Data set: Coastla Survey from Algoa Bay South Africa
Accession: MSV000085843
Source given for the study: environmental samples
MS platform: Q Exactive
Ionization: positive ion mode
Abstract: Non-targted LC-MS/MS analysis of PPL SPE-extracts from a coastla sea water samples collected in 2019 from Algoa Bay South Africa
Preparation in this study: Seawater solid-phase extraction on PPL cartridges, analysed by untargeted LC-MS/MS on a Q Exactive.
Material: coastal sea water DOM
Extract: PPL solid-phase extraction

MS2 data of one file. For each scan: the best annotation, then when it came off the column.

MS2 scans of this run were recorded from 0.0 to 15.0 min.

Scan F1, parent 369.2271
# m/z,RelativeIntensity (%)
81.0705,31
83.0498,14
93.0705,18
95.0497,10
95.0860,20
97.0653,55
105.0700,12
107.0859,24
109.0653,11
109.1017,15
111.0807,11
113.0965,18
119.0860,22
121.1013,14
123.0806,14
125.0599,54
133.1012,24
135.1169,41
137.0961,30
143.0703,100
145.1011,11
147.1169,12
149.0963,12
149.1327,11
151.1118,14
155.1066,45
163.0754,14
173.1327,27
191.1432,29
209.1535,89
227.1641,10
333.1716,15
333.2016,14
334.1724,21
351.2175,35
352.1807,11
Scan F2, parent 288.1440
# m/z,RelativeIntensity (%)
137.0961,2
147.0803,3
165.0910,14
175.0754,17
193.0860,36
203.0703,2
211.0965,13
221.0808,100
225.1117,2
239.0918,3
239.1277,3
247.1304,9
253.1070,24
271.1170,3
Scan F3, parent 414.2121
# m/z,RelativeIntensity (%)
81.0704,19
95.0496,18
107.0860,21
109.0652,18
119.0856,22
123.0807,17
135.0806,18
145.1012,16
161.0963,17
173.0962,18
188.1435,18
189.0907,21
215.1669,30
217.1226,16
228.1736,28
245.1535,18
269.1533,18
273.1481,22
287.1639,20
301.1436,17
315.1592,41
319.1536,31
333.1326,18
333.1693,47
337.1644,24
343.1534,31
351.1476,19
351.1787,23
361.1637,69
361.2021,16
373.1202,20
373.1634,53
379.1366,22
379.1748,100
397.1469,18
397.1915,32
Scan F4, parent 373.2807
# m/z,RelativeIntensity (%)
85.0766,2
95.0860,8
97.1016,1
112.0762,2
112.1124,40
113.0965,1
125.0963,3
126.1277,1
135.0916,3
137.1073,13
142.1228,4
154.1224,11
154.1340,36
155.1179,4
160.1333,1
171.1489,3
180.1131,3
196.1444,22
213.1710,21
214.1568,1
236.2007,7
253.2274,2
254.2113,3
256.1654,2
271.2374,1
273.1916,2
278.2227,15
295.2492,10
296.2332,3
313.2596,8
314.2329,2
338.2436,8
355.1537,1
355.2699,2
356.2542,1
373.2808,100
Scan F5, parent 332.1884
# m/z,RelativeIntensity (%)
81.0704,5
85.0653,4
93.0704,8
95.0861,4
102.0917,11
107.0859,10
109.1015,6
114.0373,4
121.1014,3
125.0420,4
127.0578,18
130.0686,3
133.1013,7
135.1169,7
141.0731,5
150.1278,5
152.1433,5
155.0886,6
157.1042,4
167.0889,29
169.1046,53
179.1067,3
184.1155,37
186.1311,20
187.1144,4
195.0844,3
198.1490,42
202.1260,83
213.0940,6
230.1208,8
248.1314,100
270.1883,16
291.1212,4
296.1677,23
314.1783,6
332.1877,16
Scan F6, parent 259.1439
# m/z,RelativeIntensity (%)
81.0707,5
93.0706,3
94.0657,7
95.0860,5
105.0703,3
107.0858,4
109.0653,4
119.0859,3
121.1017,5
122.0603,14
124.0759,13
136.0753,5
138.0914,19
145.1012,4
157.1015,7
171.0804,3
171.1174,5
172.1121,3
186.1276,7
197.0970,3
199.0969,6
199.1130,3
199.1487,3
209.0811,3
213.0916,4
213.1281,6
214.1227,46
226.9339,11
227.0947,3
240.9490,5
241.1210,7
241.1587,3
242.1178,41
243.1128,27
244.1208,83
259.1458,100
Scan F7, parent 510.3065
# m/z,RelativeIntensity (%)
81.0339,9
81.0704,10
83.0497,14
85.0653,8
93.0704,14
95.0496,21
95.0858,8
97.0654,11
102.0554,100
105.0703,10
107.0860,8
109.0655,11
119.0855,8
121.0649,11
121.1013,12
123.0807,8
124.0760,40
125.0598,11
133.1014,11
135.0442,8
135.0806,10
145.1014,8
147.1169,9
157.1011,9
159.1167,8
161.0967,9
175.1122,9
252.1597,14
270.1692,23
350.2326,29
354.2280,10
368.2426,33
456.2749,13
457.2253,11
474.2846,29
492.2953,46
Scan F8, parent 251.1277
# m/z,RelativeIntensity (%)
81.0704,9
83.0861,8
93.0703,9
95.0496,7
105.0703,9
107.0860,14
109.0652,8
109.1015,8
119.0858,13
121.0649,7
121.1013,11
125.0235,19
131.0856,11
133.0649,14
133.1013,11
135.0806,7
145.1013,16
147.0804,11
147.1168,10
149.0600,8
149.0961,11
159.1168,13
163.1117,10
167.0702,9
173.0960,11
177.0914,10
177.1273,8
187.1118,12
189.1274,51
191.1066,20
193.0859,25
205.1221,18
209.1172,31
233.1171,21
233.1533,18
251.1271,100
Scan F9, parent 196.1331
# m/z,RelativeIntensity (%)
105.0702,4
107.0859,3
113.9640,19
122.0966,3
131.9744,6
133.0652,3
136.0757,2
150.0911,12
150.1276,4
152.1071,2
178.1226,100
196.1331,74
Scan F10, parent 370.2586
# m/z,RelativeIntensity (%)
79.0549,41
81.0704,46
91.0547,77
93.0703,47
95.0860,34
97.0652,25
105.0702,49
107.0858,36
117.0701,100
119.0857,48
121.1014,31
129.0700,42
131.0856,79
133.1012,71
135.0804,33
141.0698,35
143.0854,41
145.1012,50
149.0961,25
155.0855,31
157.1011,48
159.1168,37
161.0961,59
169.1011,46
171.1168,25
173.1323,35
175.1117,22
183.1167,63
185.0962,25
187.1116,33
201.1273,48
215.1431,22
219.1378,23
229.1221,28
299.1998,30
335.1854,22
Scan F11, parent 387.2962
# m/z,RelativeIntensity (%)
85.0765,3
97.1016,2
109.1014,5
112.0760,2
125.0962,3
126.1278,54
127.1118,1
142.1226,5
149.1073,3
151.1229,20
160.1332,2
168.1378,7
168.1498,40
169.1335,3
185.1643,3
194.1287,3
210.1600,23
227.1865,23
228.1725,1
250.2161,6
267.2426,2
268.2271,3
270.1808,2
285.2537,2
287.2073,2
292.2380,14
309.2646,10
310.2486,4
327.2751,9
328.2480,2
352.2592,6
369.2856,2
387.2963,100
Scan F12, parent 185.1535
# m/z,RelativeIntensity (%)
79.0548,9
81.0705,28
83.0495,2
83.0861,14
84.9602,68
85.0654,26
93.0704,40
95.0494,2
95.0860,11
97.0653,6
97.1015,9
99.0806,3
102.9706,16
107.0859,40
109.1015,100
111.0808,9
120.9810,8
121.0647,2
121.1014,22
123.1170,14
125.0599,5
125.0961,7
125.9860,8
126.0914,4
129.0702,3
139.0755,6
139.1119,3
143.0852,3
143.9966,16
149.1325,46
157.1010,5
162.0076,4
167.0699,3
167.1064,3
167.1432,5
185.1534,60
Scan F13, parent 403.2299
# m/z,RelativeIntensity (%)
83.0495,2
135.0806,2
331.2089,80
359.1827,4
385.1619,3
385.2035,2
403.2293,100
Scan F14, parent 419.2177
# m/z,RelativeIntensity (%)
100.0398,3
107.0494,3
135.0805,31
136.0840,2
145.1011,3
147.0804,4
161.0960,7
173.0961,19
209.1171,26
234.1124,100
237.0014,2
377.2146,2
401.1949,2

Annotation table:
F1 (369.2271): Ion formula C20H33O6+; adduct and structure open. Observed at 6.5 min.
Peak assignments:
  81.0705 C6H9+
  83.0498 C5H7O+
  93.0705 C7H9+
  95.0497 C6H7O+
  95.0860 C7H11+
  97.0653 C6H9O+
  105.0700 C8H9+
  107.0859 C8H11+
  109.0653 C7H9O+
  109.1017 C8H13+
  111.0807 C7H11O+
  113.0965 C7H13O+
  119.0860 C9H11+
  123.0806 C8H11O+
  125.0599 C7H9O2+
  135.1169 C10H15+
  137.0961 C9H13O+
  143.0703 C7H11O3+
  147.1169 C11H15+
  149.0963 C10H13O+
  149.1327 C11H17+
  151.1118 C10H15O+
  155.1066 C9H15O2+
  163.0754 C10H11O2+
  173.1327 C13H17+
  191.1432 C13H19O+
  209.1535 C13H21O2+
  227.1641 C13H23O3+
  351.2175 C20H31O5+
F2 (288.1440): Ion formula C13H22NO6+; adduct and structure open. Observed at 6.8 min.
Peak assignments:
  165.0910 C10H13O2+
  175.0754 C11H11O2+
  193.0860 C11H13O3+
  211.0965 C11H15O4+
  221.0808 C12H13O4+
  253.1070 C13H17O5+
F3 (414.2121): Ion formula C20H32NO8+; adduct and structure open. Observed at 6.2 min.
Peak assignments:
  81.0704 C6H9+
  95.0496 C6H7O+
  107.0860 C8H11+
  109.0652 C7H9O+
  119.0856 C9H11+
  123.0807 C8H11O+
  135.0806 C9H11O+
  161.0963 C11H13O+
  173.0962 C12H13O+
  188.1435 C13H18N+
  189.0907 C12H13O2+
  215.1669 C15H21N+•
  217.1226 C14H17O2+
  245.1535 C16H21O2+
  269.1533 C18H21O2+
  287.1639 C18H23O3+
  301.1436 C18H21O4+
  315.1592 C19H23O4+
  333.1693 C19H25O5+
  337.1644 C18H25O6+
  379.1748 C20H27O7+
F4 (373.2807): Likely formula C18H36N4O4 ([M+H]+, ion C18H37N4O4+). Observed at 6.1 min.
Peak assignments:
  85.0766 C4H9N2+
  95.0860 C7H11+
  112.0762 C6H10NO+
  112.1124 C7H14N+
  125.0963 C8H13O+
  135.0916 C8H11N2+
  137.1073 C8H13N2+
  142.1228 C8H16NO+
  154.1224 C9H16NO+
  154.1340 C8H16N3+
  155.1179 C8H15N2O+
  171.1489 C9H19N2O+
  180.1131 C9H14N3O+
  196.1444 C10H18N3O+
  213.1710 C10H21N4O+
  236.2007 C15H26NO+
  253.2274 C15H29N2O+
  254.2113 C15H28NO2+
  256.1654 C12H22N3O3+
  278.2227 C16H28N3O+
  295.2492 C16H31N4O+
  296.2332 C16H30N3O2+
  313.2596 C16H33N4O2+
  314.2329 C17H32NO4+
  338.2436 C18H32N3O3+
  373.2808 C18H37N4O4+ precursor
F5 (332.1884): Likely formula C16H29NO4S ([M+H]+, ion C16H30NO4S+). Observed at 6.7 min.
Peak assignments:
  81.0704 C6H9+
  85.0653 C5H9O+
  93.0704 C7H9+
  95.0861 C7H11+
  102.0917 C5H12NO+
  107.0859 C8H11+
  109.1015 C8H13+
  114.0373 C5H8NS+
  125.0420 C7H9S+
  127.0578 C7H11S+
  135.1169 C10H15+
  141.0731 C8H13S+
  150.1278 C10H16N+
  152.1433 C10H18N+
  155.0886 C9H15S+
  157.1042 C9H17S+
  167.0889 C10H15S+
  169.1046 C10H17S+
  184.1155 C10H18NS+
  186.1311 C10H20NS+
  198.1490 C11H20NO2+
  202.1260 C10H20NOS+
  213.0940 C11H17O2S+
  230.1208 C11H20NO2S+
  248.1314 C11H22NO3S+
  270.1883 C15H28NOS+
  296.1677 C16H26NO2S+
  314.1783 C16H28NO3S+
  332.1877 C16H30NO4S+ precursor
F6 (259.1439): Ion formula C15H19N2O2+; adduct and structure open. Observed at 6.6 min.
Peak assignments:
  81.0707 C6H9+
  94.0657 C6H8N+
  95.0860 C7H11+
  107.0858 C8H11+
  109.0653 C7H9O+
  119.0859 C9H11+
  122.0603 C7H8NO+
  124.0759 C7H10NO+
  136.0753 C8H10NO+
  138.0914 C8H12NO+
  157.1015 C12H13+
  171.1174 C13H15+
  186.1276 C13H16N+
  197.0970 C14H13O+
  199.1130 C14H15O+
  213.0916 C14H13O2+
  214.1227 C14H16NO+
  242.1178 C15H16NO2+
  243.1128 C14H15N2O2+
  244.1208 C14H16N2O2+•
  259.1458 C15H19N2O2+ precursor
F7 (510.3065): Ion formula C27H44NO8+; adduct and structure open. Observed at 7.1 min.
Peak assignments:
  81.0339 C5H5O+
  81.0704 C6H9+
  83.0497 C5H7O+
  85.0653 C5H9O+
  93.0704 C7H9+
  95.0496 C6H7O+
  95.0858 C7H11+
  97.0654 C6H9O+
  102.0554 C4H8NO2+
  105.0703 C8H9+
  107.0860 C8H11+
  109.0655 C7H9O+
  119.0855 C9H11+
  121.0649 C8H9O+
  123.0807 C8H11O+
  124.0760 C7H10NO+
  125.0598 C7H9O2+
  135.0442 C8H7O2+
  135.0806 C9H11O+
  147.1169 C11H15+
  157.1011 C12H13+
  159.1167 C12H15+
  161.0967 C11H13O+
  175.1122 C12H15O+
  252.1597 C14H22NO3+
  350.2326 C20H32NO4+
  354.2280 C19H32NO5+
  456.2749 C27H38NO5+
  474.2846 C27H40NO6+
  492.2953 C27H42NO7+
F8 (251.1277): Ion formula C14H19O4+; adduct and structure open. Observed at 6.8 min.
Peak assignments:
  81.0704 C6H9+
  83.0861 C6H11+
  93.0703 C7H9+
  95.0496 C6H7O+
  105.0703 C8H9+
  107.0860 C8H11+
  109.0652 C7H9O+
  109.1015 C8H13+
  119.0858 C9H11+
  121.0649 C8H9O+
  125.0235 C6H5O3+
  131.0856 C10H11+
  133.0649 C9H9O+
  135.0806 C9H11O+
  147.0804 C10H11O+
  147.1168 C11H15+
  149.0600 C9H9O2+
  149.0961 C10H13O+
  159.1168 C12H15+
  163.1117 C11H15O+
  167.0702 C9H11O3+
  173.0960 C12H13O+
  177.0914 C11H13O2+
  177.1273 C12H17O+
  187.1118 C13H15O+
  189.1274 C13H17O+
  191.1066 C12H15O2+
  193.0859 C11H13O3+
  205.1221 C13H17O2+
  209.1172 C12H17O3+
  233.1171 C14H17O3+
  251.1271 C14H19O4+ precursor
F9 (196.1331): Ion formula C11H18NO2+; adduct and structure open. Observed at 6.1 min.
Peak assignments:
  150.0911 C9H12NO+
  178.1226 C11H16NO+
  196.1331 C11H18NO2+ precursor
F10 (370.2586): Ion formula C20H36NO5+; adduct and structure open. Observed at 7.6 min.
Peak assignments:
  79.0549 C6H7+
  81.0704 C6H9+
  91.0547 C7H7+
  93.0703 C7H9+
  95.0860 C7H11+
  97.0652 C6H9O+
  105.0702 C8H9+
  107.0858 C8H11+
  117.0701 C9H9+
  119.0857 C9H11+
  129.0700 C10H9+
  131.0856 C10H11+
  135.0804 C9H11O+
  141.0698 C11H9+
  143.0854 C11H11+
  149.0961 C10H13O+
  155.0855 C12H11+
  157.1011 C12H13+
  159.1168 C12H15+
  161.0961 C11H13O+
  169.1011 C13H13+
  171.1168 C13H15+
  173.1323 C13H17+
  175.1117 C12H15O+
  183.1167 C14H15+
  185.0962 C13H13O+
  187.1116 C13H15O+
  201.1273 C14H17O+
F11 (387.2962): Formula only (level 4): C19H38N4O4, [M+H]+. Observed at 6.7 min.
Peak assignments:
  85.0765 C4H9N2+
  109.1014 C8H13+
  112.0760 C6H10NO+
  125.0962 C8H13O+
  126.1278 C8H16N+
  142.1226 C8H16NO+
  149.1073 C9H13N2+
  151.1229 C9H15N2+
  160.1332 C8H18NO2+
  168.1378 C10H18NO+
  168.1498 C9H18N3+
  169.1335 C9H17N2O+
  185.1643 C10H21N2O+
  194.1287 C10H16N3O+
  210.1600 C11H20N3O+
  227.1865 C11H23N4O+
  250.2161 C14H26N4+•
  268.2271 C16H30NO2+
  309.2646 C17H33N4O+
  352.2592 C19H34N3O3+
  387.2963 C19H39N4O4+ precursor
F12 (185.1535): Likely formula C11H20O2 ([M+H]+, ion C11H21O2+). Observed at 7.5 min.
Peak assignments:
  79.0548 C6H7+
  81.0705 C6H9+
  83.0861 C6H11+
  85.0654 C5H9O+
  93.0704 C7H9+
  95.0860 C7H11+
  97.0653 C6H9O+
  97.1015 C7H13+
  107.0859 C8H11+
  109.1015 C8H13+
  111.0808 C7H11O+
  123.1170 C9H15+
  125.0961 C8H13O+
  149.1325 C11H17+
  167.1432 C11H19O+
  185.1534 C11H21O2+ precursor
F13 (403.2299): Likely formula C18H36O8 ([M+Na]+, ion C18H36NaO8+). Observed at 6.4 min.
Candidates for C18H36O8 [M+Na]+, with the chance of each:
  27% CCC(C)COCCOCCOCCOCCOCCOCCC(=O)O
  22% CCCCCOCCOCCOCCOCCOCCOCCC(=O)O
  5% CC(O)COC(C)COC(C)COC(C)COC(C)COCCC(=O)O
  46% other
Peak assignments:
  331.2089 C15H32NaO6+
  403.2293 C18H36NaO8+ precursor
F14 (419.2177): Likely formula C22H27NO6 ([M+NH4]+, ion C22H31N2O6+). Class: Benzene and substituted derivatives. Observed at 7.3 min.
Candidates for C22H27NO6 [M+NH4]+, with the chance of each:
  19% CC(C)(c1ccc(OCC(O)CO)cc1)c1ccc(OCC2CNC(=O)O2)cc1 (in silico)
  81% other
Peak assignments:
  135.0805 C9H11O+
  147.0804 C10H11O+
  161.0960 C11H13O+
  173.0961 C12H13O+
  209.1171 C12H17O3+
  234.1124 C13H16NO3+
